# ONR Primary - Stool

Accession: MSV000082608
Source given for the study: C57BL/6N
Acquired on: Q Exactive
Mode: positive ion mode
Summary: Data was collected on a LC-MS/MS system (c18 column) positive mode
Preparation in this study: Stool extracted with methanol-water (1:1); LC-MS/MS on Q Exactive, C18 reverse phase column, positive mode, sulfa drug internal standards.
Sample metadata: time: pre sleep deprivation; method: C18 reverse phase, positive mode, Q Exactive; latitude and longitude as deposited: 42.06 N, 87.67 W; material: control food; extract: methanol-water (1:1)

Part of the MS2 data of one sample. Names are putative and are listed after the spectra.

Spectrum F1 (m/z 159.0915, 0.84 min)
large (above 25% of base peak)	132.0807 [C9H10N+], 159.0916 [C10H11N2+ precursor]
small (below 25%)	72.0810, 115.0541 [C9H7+], 117.0572, 130.0651 [C9H8N+], 140.0704, 142.0650 [C10H8N+]
Spectrum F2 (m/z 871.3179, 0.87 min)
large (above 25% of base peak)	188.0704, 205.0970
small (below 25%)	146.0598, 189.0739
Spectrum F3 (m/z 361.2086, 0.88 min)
large (above 25% of base peak)	70.0654 [C4H8N+], 74.0602 [C3H8NO+], 84.0807 [C5H10N+], 86.0964 [C5H12N+], 87.0996, 119.0813 [C4H11N2O2+], 215.1392 [C10H19N2O3+], 230.1139 [C9H16N3O4+], 317.1196
small (below 25%)	72.0811 [C4H10N+], 84.0445 [C4H6NO+], 130.0862 [C6H12NO2+], 132.1017 [C6H14NO2+], 175.1193 [C6H15N4O2+], 195.0761 [C9H11N2O3+], 200.1833, 233.1488 [C10H21N2O4+], 272.1597 [C12H22N3O4+]
Spectrum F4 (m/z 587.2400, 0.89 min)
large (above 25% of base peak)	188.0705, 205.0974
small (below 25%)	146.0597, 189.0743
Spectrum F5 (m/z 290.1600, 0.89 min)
large (above 25% of base peak)	70.0653 [C4H8N+], 72.0810 [C4H10N+], 84.0807 [C5H10N+], 86.0600 [C4H8NO+], 86.0965 [C5H12N+], 102.0547 [C4H8NO2+], 126.0547 [C6H8NO2+], 131.0812, 132.0651 [C5H10NO3+], 132.1017 [C6H14NO2+], 159.0766, 212.1275 [C11H18NO3+], 230.1382 [C11H20NO4+], 261.0537, 272.1481 [C13H22NO5+]
small (below 25%)	123.0437 [C7H7O2+], 184.1328 [C10H18NO2+], 224.1283 [C12H18NO3+]
Spectrum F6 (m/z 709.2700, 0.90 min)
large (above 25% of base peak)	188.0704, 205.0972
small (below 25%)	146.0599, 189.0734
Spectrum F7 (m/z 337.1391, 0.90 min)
large (above 25% of base peak)	69.0702 [C5H9+], 84.0809 [C5H10N+], 119.0526, 144.0806 [C10H10N+], 146.0598 [C9H8NO+], 188.0703 [C11H10NO2+], 191.0735 [C14H9N+•], 229.0972 [C13H13N2O2+], 302.1015 [C16H16NO5+], 337.1389 [C16H21N2O6+ precursor]
small (below 25%)	70.0653 [C4H8N+], 86.0964 [C5H12N+], 130.0651 [C9H8N+], 132.0808 [C9H10N+], 156.0808 [C11H10N+], 188.0548 [C7H10NO5+], 208.1332 [C12H18NO2+], 319.1273
Spectrum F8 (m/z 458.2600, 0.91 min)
large (above 25% of base peak)	70.0652 [C4H8N+], 84.0444 [C4H6NO+], 86.0964 [C5H12N+], 101.0709 [C4H9N2O+], 116.0706 [C5H10NO2+], 197.1282 [C10H17N2O2+], 226.1184 [C10H16N3O3+], 227.1023 [C10H15N2O4+]
small (below 25%)	72.0809 [C4H10N+], 84.0808 [C5H10N+], 95.0490 [C6H7O+], 102.0547 [C4H8NO2+], 112.0862 [C5H10N3+], 129.0661 [C5H9N2O2+], 164.1075 [C10H14NO+], 187.1442 [C9H19N2O2+], 325.1863 [C15H25N4O4+], 373.1742

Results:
F1 (159.0915): Likely formula C10H10N2 ([M+H]+, ion C10H11N2+).
Ranked candidates for C10H10N2 [M+H]+: 1,2,3,4-tetrahydropyrrolo[2,3-b]indole, c1ccc2c3c([nH]c2c1)NCC3, p=0.15; not listed, p=0.85
F2 (871.3179): Not annotated.
F3 (361.2086): Likely formula C15H28N4O6 ([M+H]+, ion C15H29N4O6+).
F4 (587.2400): Unassigned.
F5 (290.1600): Ion formula probably C13H24NO6+.
F6 (709.2700): Unassigned.
F7 (337.1391): Likely formula C16H20N2O6 ([M+H]+, ion C16H21N2O6+). Confidence 0.97.
F8 (458.2600): Likely formula C20H35N5O7 ([M+H]+, ion C20H36N5O7+). Confidence 0.99.
Ranked candidates for C20H35N5O7 [M+H]+: CC(C)CC(N)C(=O)NC(C(=O)NC(CCC(N)=O)C(=O)N1CCCC1C(=O)O)C(C)O (in silico), p=0.07; CCC(C)C(N)C(=O)NC(C(=O)NC(CCC(N)=O)C(=O)N1CCCC1C(=O)O)C(C)O (in silico), p=0.04; not listed, p=0.89
